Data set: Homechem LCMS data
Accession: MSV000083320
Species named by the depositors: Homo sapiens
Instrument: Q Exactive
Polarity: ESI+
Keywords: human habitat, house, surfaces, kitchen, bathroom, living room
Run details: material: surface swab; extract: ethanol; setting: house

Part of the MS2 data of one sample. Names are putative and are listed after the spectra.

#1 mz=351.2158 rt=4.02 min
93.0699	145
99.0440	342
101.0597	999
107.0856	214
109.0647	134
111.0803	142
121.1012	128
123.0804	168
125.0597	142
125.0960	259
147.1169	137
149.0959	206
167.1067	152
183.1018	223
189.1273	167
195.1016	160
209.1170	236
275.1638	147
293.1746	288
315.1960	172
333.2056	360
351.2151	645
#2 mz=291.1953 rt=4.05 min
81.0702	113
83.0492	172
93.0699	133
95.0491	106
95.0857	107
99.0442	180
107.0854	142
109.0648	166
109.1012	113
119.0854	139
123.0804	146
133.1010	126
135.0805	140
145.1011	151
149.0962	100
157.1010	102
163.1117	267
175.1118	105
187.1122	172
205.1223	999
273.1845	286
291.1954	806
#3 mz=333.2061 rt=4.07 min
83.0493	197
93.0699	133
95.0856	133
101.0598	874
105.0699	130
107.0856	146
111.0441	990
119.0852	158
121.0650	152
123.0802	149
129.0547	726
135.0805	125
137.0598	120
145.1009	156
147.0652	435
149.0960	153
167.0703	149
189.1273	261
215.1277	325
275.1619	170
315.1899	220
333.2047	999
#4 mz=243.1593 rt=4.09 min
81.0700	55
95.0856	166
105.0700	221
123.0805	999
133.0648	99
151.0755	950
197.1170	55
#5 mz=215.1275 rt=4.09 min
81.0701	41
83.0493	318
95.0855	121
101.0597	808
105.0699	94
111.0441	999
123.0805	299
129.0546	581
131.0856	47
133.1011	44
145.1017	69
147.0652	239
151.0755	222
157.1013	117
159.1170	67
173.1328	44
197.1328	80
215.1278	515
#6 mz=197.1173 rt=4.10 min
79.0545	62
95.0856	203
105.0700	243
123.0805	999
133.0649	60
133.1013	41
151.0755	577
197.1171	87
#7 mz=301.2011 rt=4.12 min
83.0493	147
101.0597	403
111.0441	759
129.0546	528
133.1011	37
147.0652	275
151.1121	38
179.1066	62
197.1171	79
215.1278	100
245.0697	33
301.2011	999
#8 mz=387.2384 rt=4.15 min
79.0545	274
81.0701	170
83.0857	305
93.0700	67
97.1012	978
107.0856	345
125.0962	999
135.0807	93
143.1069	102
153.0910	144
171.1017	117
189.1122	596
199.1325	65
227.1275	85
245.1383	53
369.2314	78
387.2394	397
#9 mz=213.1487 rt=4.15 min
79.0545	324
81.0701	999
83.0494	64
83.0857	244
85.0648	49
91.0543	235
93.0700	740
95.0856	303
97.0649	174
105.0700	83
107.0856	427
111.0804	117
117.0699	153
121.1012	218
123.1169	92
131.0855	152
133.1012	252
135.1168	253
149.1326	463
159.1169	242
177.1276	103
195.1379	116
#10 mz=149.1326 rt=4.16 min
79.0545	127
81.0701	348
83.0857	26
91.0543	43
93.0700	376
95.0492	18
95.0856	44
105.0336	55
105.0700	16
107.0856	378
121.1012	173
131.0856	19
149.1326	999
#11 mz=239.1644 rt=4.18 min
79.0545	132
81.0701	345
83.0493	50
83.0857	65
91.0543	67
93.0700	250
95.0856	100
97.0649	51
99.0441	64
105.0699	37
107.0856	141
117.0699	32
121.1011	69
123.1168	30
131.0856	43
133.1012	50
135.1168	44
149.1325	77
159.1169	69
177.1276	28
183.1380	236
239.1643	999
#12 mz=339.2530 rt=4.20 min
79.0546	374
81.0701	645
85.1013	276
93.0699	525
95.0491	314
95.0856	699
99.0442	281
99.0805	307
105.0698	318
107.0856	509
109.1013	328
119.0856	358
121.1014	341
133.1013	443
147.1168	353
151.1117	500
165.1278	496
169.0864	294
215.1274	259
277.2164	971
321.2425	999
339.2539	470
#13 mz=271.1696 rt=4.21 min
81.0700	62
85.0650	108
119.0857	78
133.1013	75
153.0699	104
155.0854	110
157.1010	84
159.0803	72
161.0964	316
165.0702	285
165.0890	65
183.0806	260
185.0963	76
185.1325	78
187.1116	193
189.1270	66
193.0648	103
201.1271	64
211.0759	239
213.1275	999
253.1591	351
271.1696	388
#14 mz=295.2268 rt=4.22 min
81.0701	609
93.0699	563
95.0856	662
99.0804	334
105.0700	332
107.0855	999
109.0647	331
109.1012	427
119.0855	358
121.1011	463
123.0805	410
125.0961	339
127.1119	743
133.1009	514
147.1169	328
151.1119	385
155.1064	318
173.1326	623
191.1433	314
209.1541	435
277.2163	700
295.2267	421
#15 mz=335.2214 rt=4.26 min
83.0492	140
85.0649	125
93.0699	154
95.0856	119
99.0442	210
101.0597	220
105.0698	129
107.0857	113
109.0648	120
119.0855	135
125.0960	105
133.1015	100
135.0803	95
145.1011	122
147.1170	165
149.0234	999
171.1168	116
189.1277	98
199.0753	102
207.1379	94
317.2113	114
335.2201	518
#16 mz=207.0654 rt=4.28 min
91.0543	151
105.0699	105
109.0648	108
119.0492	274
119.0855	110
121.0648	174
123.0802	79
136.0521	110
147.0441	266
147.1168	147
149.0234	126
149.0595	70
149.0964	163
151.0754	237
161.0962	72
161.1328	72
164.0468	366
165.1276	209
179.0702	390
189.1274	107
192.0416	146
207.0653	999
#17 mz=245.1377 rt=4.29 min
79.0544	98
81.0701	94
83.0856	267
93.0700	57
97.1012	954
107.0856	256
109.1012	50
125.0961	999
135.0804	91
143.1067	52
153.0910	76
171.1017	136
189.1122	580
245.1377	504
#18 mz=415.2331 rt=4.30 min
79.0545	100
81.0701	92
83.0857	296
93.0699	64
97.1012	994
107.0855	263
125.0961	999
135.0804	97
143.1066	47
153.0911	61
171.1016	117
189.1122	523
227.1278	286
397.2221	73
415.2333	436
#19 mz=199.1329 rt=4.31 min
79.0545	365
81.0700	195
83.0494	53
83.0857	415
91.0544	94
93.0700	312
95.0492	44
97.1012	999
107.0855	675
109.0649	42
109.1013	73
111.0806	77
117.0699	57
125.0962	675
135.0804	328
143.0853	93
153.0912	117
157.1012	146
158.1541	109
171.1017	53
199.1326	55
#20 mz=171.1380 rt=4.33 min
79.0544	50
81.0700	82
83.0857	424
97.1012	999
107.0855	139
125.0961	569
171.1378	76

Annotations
1 (351.2158): Composition C20H31O5+; not identified further.
Assigned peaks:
351.2151: precursor
333.2056: C20H29O4+ loss of H2O
315.1960: C20H27O3+ loss of 2 H2O
293.1746: C17H25O4+ loss of C3H6O
275.1638: C17H23O3+ loss of C3H8O2
209.1170: C12H17O3+
195.1016: C11H15O3+
189.1273: C13H17O+
183.1018: C10H15O3+
167.1067: C10H15O2+
149.0959: C10H13O+
147.1169: C11H15+
125.0960: C8H13O+
125.0597: C7H9O2+
123.0804: C8H11O+
121.1012: C9H13+
111.0803: C7H11O+
109.0647: C7H9O+
107.0856: C8H11+
101.0597: C5H9O2+
99.0440: C5H7O2+
93.0699: C7H9+
2 (291.1953): Composition C18H27O3+; not identified further. Confidence 1.00.
Assigned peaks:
291.1954: precursor
273.1845: C18H25O2+ loss of H2O
205.1223: C13H17O2+ loss of C5H10O
187.1122: C13H15O+
175.1118: C12H15O+
163.1117: C11H15O+
157.1010: C12H13+
149.0962: C10H13O+
145.1011: C11H13+
135.0805: C9H11O+
133.1010: C10H13+
123.0804: C8H11O+
119.0854: C9H11+
109.1012: C8H13+
109.0648: C7H9O+
107.0854: C8H11+
99.0442: C5H7O2+
95.0857: C7H11+
95.0491: C6H7O+
93.0699: C7H9+
83.0492: C5H7O+
81.0702: C6H9+
3 (333.2061): Composition C20H29O4+; not identified further. Confidence 0.99.
Assigned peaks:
333.2047: precursor
215.1277: C11H19O4+
189.1273: C13H17O+
167.0703: C9H11O3+
149.0960: C10H13O+
147.0652: C6H11O4+
145.1009: C11H13+
137.0598: C8H9O2+
135.0805: C9H11O+
129.0547: C6H9O3+
123.0802: C8H11O+
121.0650: C8H9O+
119.0852: C9H11+
111.0441: C6H7O2+
107.0856: C8H11+
105.0699: C8H9+
101.0598: C5H9O2+
95.0856: C7H11+
93.0699: C7H9+
83.0493: C5H7O+
4 (243.1593): C13H23O4+; most likely C13H22O4 as [M+H]+. No structure assigned. Confidence 0.92.
Assigned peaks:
197.1170: C11H17O3+ loss of C2H6O
133.0648: C9H9O+
123.0805: C8H11O+
105.0700: C8H9+
95.0856: C7H11+
81.0700: C6H9+
5 (215.1275): Composition C11H19O4+; not identified further.
Assigned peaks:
215.1278: precursor
151.0755: C9H11O2+ loss of C2H8O2
147.0652: C6H11O4+ loss of C5H8
133.1011: C10H13+ loss of CH6O4
131.0856: C10H11+ loss of CH8O4
129.0546: C6H9O3+ loss of C5H10O
123.0805: C8H11O+ loss of C3H8O3
111.0441: C6H7O2+
105.0699: C8H9+
101.0597: C5H9O2+
95.0855: C7H11+
83.0493: C5H7O+
81.0701: C6H9+
6 (197.1173): Composition C11H17O3+; not identified further. Confidence 1.00.
Assigned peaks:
197.1171: precursor
151.0755: C9H11O2+ loss of C2H6O
133.1013: C10H13+ loss of CH2O2 + H2O
133.0649: C9H9O+ loss of C2H8O2
123.0805: C8H11O+ loss of C3H6O2
105.0700: C8H9+ loss of C3H8O3
95.0856: C7H11+
79.0545: C6H7+
7 (301.2011): Composition C16H29O5+; not identified further.
Assigned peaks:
301.2011: precursor
215.1278: C11H19O4+ loss of C5H10O
197.1171: C11H17O3+
151.1121: C10H15O+
147.0652: C6H11O4+
133.1011: C10H13+
129.0546: C6H9O3+
111.0441: C6H7O2+
101.0597: C5H9O2+
83.0493: C5H7O+
8 (387.2384): Composition C20H35O7+; not identified further.
Assigned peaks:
387.2394: precursor
245.1383: C12H21O5+
227.1275: C12H19O4+
199.1325: C11H19O3+
189.1122: C9H17O4+
171.1017: C9H15O3+
153.0910: C9H13O2+
143.1069: C8H15O2+
135.0807: C9H11O+
125.0962: C8H13O+
107.0856: C8H11+
97.1012: C7H13+
93.0700: C7H9+
83.0857: C6H11+
81.0701: C6H9+
79.0545: C6H7+
9 (213.1487): Composition C12H21O3+; not identified further. Confidence 1.00.
Assigned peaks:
195.1379: C12H19O2+ loss of H2O
177.1276: C12H17O+ loss of 2 H2O
159.1169: C12H15+ loss of 3 H2O
149.1326: C11H17+ loss of CH2O2 + H2O
135.1168: C10H15+ loss of C2H6O3
133.1012: C10H13+ loss of C2H8O3
131.0855: C10H11+ loss of C2H10O3
123.1169: C9H15+ loss of C3H6O3
121.1012: C9H13+ loss of C3H8O3
117.0699: C9H9+ loss of C3H12O3
111.0804: C7H11O+
107.0856: C8H11+
105.0700: C8H9+
97.0649: C6H9O+
95.0856: C7H11+
93.0700: C7H9+
91.0543: C7H7+
85.0648: C5H9O+
83.0857: C6H11+
83.0494: C5H7O+
81.0701: C6H9+
79.0545: C6H7+
10 (149.1326): Composition C11H17+; not identified further.
Assigned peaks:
149.1326: precursor
121.1012: C9H13+ loss of C2H4
107.0856: C8H11+ loss of C3H6
105.0700: C8H9+ loss of C3H8
95.0856: C7H11+ loss of C4H6
93.0700: C7H9+ loss of C4H8
91.0543: C7H7+ loss of C4H10
83.0857: C6H11+ loss of C5H6
81.0701: C6H9+ loss of C5H8
79.0545: C6H7+ loss of C5H10
11 (239.1644): Composition C14H23O3+; not identified further. Confidence 1.00.
Assigned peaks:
239.1643: precursor
183.1380: C11H19O2+ loss of C3H4O
177.1276: C12H17O+ loss of C2H6O2
159.1169: C12H15+ loss of C2H8O3
149.1325: C11H17+ loss of C3H6O3
135.1168: C10H15+
133.1012: C10H13+
131.0856: C10H11+
123.1168: C9H15+
121.1011: C9H13+
117.0699: C9H9+
107.0856: C8H11+
105.0699: C8H9+
99.0441: C5H7O2+
97.0649: C6H9O+
95.0856: C7H11+
93.0700: C7H9+
91.0543: C7H7+
83.0857: C6H11+
83.0493: C5H7O+
81.0701: C6H9+
79.0545: C6H7+
12 (339.2530): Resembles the [M+H]+ spectrum of FA 18:3;O (m/z 295.2268); the precursor differs by +C2H4O. Likely C20H34O4, observed as [M+H]+. The scaffold is a hypothesis.
Assigned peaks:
339.2539: precursor
321.2425: C20H33O3+ loss of H2O
277.2164: C18H29O2+ loss of C2H6O2
165.1278: C11H17O+
151.1117: C10H15O+
147.1168: C11H15+
133.1013: C10H13+
121.1014: C9H13+
119.0856: C9H11+
109.1013: C8H13+
107.0856: C8H11+
105.0698: C8H9+
99.0805: C6H11O+
95.0856: C7H11+
95.0491: C6H7O+
93.0699: C7H9+
85.1013: C6H13+
81.0701: C6H9+
79.0546: C6H7+
13 (271.1696): Composition C18H23O2+; not identified further. Confidence 0.95.
Assigned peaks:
271.1696: precursor
253.1591: C18H21O+ loss of H2O
213.1275: C15H17O+ loss of C3H6O
201.1271: C14H17O+ loss of C4H6O
189.1270: C13H17O+ loss of C5H6O
187.1116: C13H15O+ loss of C5H8O
185.1325: C14H17+ loss of C4H6O2
185.0963: C13H13O+ loss of C5H10O
183.0806: C13H11O+ loss of C5H12O
161.0964: C11H13O+
159.0803: C11H11O+
157.1010: C12H13+
155.0854: C12H11+
153.0699: C12H9+
133.1013: C10H13+
119.0857: C9H11+
85.0650: C5H9O+
81.0700: C6H9+
14 (295.2268): Composition C18H31O3+; not identified further. Confidence 1.00.
Assigned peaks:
295.2267: precursor
277.2163: C18H29O2+ loss of H2O
209.1541: C13H21O2+ loss of C5H10O
191.1433: C13H19O+
155.1064: C9H15O2+
151.1119: C10H15O+
147.1169: C11H15+
133.1009: C10H13+
127.1119: C8H15O+
125.0961: C8H13O+
123.0805: C8H11O+
121.1011: C9H13+
119.0855: C9H11+
109.1012: C8H13+
109.0647: C7H9O+
107.0855: C8H11+
105.0700: C8H9+
99.0804: C6H11O+
95.0856: C7H11+
93.0699: C7H9+
81.0701: C6H9+
15 (335.2214): Composition C20H31O4+; not identified further.
Assigned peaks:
335.2201: precursor
317.2113: C20H29O3+ loss of H2O
207.1379: C13H19O2+
189.1277: C13H17O+
171.1168: C13H15+
149.0234: C8H5O3+
147.1170: C11H15+
145.1011: C11H13+
135.0803: C9H11O+
133.1015: C10H13+
125.0960: C8H13O+
119.0855: C9H11+
109.0648: C7H9O+
107.0857: C8H11+
105.0698: C8H9+
101.0597: C5H9O2+
99.0442: C5H7O2+
95.0856: C7H11+
93.0699: C7H9+
85.0649: C5H9O+
83.0492: C5H7O+
16 (207.0654): Composition C11H11O4+; not identified further. Confidence 1.00.
Assigned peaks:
207.0653: precursor
192.0416: C10H8O4+•
179.0702: C10H11O3+ loss of CO
164.0468: C9H8O3+•
151.0754: C9H11O2+ loss of C2O2
149.0595: C9H9O2+ loss of C2H2O2
149.0234: C8H5O3+ loss of C3H6O
147.0441: C9H7O2+ loss of C2H4O2
136.0521: C8H8O2+•
123.0802: C8H11O+ loss of C3O3
121.0648: C8H9O+ loss of C3H2O3
119.0855: C9H11+ loss of C2O4
119.0492: C8H7O+ loss of C3H4O3
109.0648: C7H9O+ loss of C4H2O3
105.0699: C8H9+
91.0543: C7H7+
17 (245.1377): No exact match. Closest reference: Diethyl 2-methyl-3-oxosuccinate, CCOC(=O)C(=O)C(C)C(=O)OCC ([M+H]+ 203.0914), shifted by +42.0470 (+C3H6). Formula C12H20O5, [M+H]+. Treat the relationship as a lead only.
Assigned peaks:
245.1377: precursor
189.1122: C9H17O4+ loss of C3H4O
171.1017: C9H15O3+ loss of C3H6O2
153.0910: C9H13O2+ loss of C3H8O3
135.0804: C9H11O+
125.0961: C8H13O+
109.1012: C8H13+
107.0856: C8H11+
97.1012: C7H13+
93.0700: C7H9+
83.0856: C6H11+
81.0701: C6H9+
79.0544: C6H7+
18 (415.2331): Composition C21H35O8+; not identified further. Confidence 0.94.
Assigned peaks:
415.2333: precursor
397.2221: C21H33O7+ loss of H2O
227.1278: C12H19O4+
189.1122: C9H17O4+
171.1016: C9H15O3+
153.0911: C9H13O2+
143.1066: C8H15O2+
135.0804: C9H11O+
125.0961: C8H13O+
107.0855: C8H11+
97.1012: C7H13+
93.0699: C7H9+
83.0857: C6H11+
81.0701: C6H9+
79.0545: C6H7+
19 (199.1329): Composition C11H19O3+; not identified further.
Assigned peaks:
199.1326: precursor
171.1017: C9H15O3+ loss of C2H4
153.0912: C9H13O2+ loss of C2H6O
135.0804: C9H11O+ loss of C2H8O2
125.0962: C8H13O+ loss of C3H6O2
117.0699: C9H9+ loss of C2H10O3
111.0806: C7H11O+ loss of C4H8O2
109.1013: C8H13+ loss of C3H6O3
109.0649: C7H9O+ loss of C4H10O2
107.0855: C8H11+ loss of C3H8O3
97.1012: C7H13+
95.0492: C6H7O+
93.0700: C7H9+
91.0544: C7H7+
83.0857: C6H11+
83.0494: C5H7O+
81.0700: C6H9+
79.0545: C6H7+
Ranked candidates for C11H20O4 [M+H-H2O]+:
0.30 azelaic acid monoethyl ester, CCOC(=O)CCCCCCCC(=O)O
0.70 something else
20 (171.1380): Composition C10H19O2+; not identified further.
Assigned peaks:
171.1378: precursor
125.0961: C8H13O+ loss of C2H6O
107.0855: C8H11+ loss of C2H8O2
97.1012: C7H13+ loss of C3H6O2
83.0857: C6H11+ loss of C4H8O2
81.0700: C6H9+ loss of C4H10O2
79.0544: C6H7+ loss of C4H12O2
